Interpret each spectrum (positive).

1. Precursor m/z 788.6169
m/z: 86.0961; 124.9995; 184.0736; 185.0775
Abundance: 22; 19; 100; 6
label: C5H12N+; -; -; -
Annotation?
Fragments are those of a phosphatidylcholine. Mass fits PC 36:1, C44H86NO8P, as [M+H]+. RT 212 s.

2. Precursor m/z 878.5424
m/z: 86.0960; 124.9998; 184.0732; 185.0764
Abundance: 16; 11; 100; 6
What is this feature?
Unassigned. RT 219 s.

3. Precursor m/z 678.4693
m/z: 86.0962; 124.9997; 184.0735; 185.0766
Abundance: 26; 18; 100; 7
label: C5H12N+; -; -; -
Which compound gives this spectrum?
Ion formula C35H69NO9P+; adduct and structure open. Class: Glycerophospholipids. (p = 0.98). RT 222 s.

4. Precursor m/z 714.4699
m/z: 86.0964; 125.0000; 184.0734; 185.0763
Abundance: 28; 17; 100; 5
label: C5H12N+; -; -; -
What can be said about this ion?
Ion formula C38H69NO9P+; adduct and structure open. Class: Glycerophospholipids. (p = 0.90). RT 236 s.

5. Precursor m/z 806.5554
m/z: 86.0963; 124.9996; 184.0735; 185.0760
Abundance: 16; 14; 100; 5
label: C5H12N+; -; -; -
What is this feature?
Ion formula C42H81NO11P+; adduct and structure open. (p = 0.96). RT 252 s.

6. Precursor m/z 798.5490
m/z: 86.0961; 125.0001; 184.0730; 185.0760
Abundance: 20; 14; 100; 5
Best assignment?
Not annotated. RT 261 s.

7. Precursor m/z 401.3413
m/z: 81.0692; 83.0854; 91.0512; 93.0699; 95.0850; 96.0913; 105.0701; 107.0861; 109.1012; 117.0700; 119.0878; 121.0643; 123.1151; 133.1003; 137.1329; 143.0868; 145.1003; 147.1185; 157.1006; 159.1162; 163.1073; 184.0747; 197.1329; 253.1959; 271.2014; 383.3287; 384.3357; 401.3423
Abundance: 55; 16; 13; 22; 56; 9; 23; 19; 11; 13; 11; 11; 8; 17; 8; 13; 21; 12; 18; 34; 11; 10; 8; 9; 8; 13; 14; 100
label: C6H9+; C6H11+; -; C7H9+; C7H11+; -; C8H9+; C8H11+; C8H13+; C9H9+; -; C8H9O+; C9H15+; C10H13+; C10H17+; C11H11+; C11H13+; -; C12H13+; C12H15+; -; -; C15H17+; -; -; C27H43O+; -; C27H45O2+ (precursor)
Best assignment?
Likely formula C27H44O2 ([M+H]+, ion C27H45O2+). (p = 0.70). RT 262 s.
Possible structures for C27H44O2 [M+H]+ (probability): CC(C)CCCC(C)C1CCC2C3C(=O)CC4C=C(O)CCC4(C)C3CCC12C: 0.07 | cholesta-5,7-dien-3beta,25-diol, CC(CCCC(C)(C)O)C1CCC2C3=CC=C4CC(O)CCC4(C)C3CCC21C: 0.04 | CC(C)CCCC(C)C1C(=O)C=C2C3CCC4C(CO)CCC4(C)C3CCC21C: 0.04 | alfacalcidol, C=C1C(=CC=C2CCCC3(C)C2CCC3C(C)CCCC(C)C)CC(O)CC1O: 0.03 | something else: 0.82

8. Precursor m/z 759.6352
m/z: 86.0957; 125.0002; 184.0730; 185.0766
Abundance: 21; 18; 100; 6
label: C5H12N+; -; -; -
Annotation?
Lipid: SM 38:1;O2 (C43H87N2O6P, [M+H]+). Only the total of carbons and double bonds is known. RT 264 s.

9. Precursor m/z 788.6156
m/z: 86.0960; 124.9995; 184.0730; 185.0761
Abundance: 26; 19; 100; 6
label: C5H12N+; -; -; -
Annotation?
PC 36:1, C44H86NO8P, [M+H]+; phosphatidylcholine by its class-specific fragments. Sum composition; the individual chains are not resolved. RT 265 s.

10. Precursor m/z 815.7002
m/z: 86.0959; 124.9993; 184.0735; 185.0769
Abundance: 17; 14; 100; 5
label: C5H12N+; -; -; -
Best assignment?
SM 42:1;O2, C47H95N2O6P, [M+H]+; sphingomyelin by its class-specific fragments. Sum composition; the individual chains are not resolved. RT 273 s.

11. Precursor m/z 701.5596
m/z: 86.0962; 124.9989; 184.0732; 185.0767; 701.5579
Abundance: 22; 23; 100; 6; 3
label: C5H12N+; -; -; -; C39H78N2O6P+ (precursor)
Best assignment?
sphingomyelin; SM 34:2;O2; C39H77N2O6P; [M+H]+. RT 281 s.

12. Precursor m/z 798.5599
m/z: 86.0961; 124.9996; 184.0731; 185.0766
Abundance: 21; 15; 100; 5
label: C5H12N+; -; -; -
Identity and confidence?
[M+H]+ of PC 36:4;O, C44H80NO9P. (p = 0.96). RT 285 s.

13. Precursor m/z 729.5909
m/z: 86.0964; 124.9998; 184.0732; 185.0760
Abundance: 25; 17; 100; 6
label: C5H12N+; -; -; -
Which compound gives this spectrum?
Fragments are those of a sphingomyelin. Mass fits SM 36:2;O2, C41H81N2O6P, as [M+H]+. RT 310 s.

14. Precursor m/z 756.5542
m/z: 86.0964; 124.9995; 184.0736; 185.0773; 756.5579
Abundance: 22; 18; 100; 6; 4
label: C5H12N+; -; -; -; C42H79NO8P+ (precursor)
Annotation?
PC 34:3, C42H78NO8P, [M+H]+; phosphatidylcholine by its class-specific fragments. Sum composition; the individual chains are not resolved. RT 317 s.

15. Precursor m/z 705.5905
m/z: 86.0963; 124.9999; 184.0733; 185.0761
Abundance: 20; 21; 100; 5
label: C5H12N+; -; -; -
Identity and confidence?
Fragments are those of a sphingomyelin. Mass fits SM 34:0;O2, C39H81N2O6P, as [M+H]+. RT 317 s.

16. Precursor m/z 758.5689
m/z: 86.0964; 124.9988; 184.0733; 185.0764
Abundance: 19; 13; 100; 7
label: C5H12N+; -; -; -
Best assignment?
[M+H]+ of PC 34:2, C42H80NO8P (rule-based lipid annotation). RT 328 s.

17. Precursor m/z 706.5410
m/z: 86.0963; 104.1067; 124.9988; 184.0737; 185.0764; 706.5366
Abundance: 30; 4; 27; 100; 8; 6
label: C5H12N+; -; -; -; -; C38H77NO8P+ (precursor)
What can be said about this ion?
Fragments are those of a phosphatidylcholine. Mass fits PC 30:0, C38H76NO8P, as [M+H]+. Only the total of carbons and double bonds is known. RT 329 s.

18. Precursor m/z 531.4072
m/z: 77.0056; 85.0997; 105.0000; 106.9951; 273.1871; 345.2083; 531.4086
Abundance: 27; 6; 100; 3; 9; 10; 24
label: C2H5OS+; C6H13+; C3H5O2S+; -; -; C18H33O4S+; C30H59O5S+ (precursor)
Best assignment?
Ion formula C30H59O5S+; adduct and structure open. (p = 1.00). RT 340 s.

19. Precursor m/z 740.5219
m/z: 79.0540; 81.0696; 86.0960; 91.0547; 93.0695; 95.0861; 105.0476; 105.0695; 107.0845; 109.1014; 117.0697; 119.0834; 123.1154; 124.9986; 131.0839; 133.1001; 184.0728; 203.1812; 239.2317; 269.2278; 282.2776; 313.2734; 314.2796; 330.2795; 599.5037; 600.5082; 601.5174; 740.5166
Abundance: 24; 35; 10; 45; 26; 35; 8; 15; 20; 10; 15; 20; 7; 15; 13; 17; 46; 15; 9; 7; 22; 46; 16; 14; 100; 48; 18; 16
label: C6H7+; C6H9+; C5H12N+; C7H7+; C7H9+; C7H11+; -; C8H9+; C8H11+; C8H13+; C9H9+; -; C9H15+; -; C10H11+; C10H13+; -; -; -; C20H29+; C18H36NO+; C19H37O3+; -; C22H36NO+; C39H67O4+; -; C39H69O4+; C41H75NO8P+ (precursor)
What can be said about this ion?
Ion formula C41H75NO8P+; adduct and structure open. Class: Glycerophospholipids. (p = 0.99). RT 340 s.

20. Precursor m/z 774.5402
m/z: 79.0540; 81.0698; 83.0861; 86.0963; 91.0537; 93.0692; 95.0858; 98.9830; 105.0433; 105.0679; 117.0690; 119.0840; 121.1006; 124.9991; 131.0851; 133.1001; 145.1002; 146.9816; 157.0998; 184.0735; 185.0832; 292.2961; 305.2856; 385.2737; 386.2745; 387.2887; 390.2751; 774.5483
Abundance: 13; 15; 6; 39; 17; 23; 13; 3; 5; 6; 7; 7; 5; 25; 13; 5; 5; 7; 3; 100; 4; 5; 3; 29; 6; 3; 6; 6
label: C6H7+; C6H9+; C6H11+; C5H12N+; C7H7+; C7H9+; C7H11+; -; -; C8H9+; C9H9+; C9H11+; C9H13+; -; C10H11+; C10H13+; C11H13+; -; -; -; -; C20H38N+; -; -; -; -; -; C45H77NO7P+ (precursor)
Best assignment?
Ion formula C45H77NO7P+; adduct and structure open. Class: Glycerophospholipids. (p = 0.98). RT 340 s.

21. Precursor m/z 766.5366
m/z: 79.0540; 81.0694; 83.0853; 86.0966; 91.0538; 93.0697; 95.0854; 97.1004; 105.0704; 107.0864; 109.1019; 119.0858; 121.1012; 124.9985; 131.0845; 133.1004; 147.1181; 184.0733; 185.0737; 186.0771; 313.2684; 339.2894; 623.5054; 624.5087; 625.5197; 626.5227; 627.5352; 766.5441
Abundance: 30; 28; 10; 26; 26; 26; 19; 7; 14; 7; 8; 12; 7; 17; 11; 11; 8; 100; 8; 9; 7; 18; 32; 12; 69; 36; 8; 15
label: C6H7+; C6H9+; C6H11+; C5H12N+; C7H7+; C7H9+; C7H11+; C7H13+; C8H9+; C8H11+; C8H13+; C9H11+; C9H13+; -; C10H11+; C10H13+; C11H15+; -; -; -; -; C21H39O3+; -; -; C41H69O4+; C37H73NO4P+; C41H71O4+; C43H77NO8P+ (precursor)
Annotation?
Ion formula C43H77NO8P+; adduct and structure open. Class: Glycerophospholipids. (p = 0.99). RT 341 s.

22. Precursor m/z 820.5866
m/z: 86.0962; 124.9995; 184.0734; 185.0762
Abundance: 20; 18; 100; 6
label: C5H12N+; -; -; -
What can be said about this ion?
Ion formula C47H83NO8P+; adduct and structure open. Class: Glycerophospholipids. (p = 0.99). RT 344 s.

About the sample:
Sample origin: Mus musculus
Instrument: maXis
Preparation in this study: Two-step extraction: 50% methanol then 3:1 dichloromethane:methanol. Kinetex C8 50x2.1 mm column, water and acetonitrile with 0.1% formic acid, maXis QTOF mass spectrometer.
Sample: material: heart tissue; health: uninfected control
Study: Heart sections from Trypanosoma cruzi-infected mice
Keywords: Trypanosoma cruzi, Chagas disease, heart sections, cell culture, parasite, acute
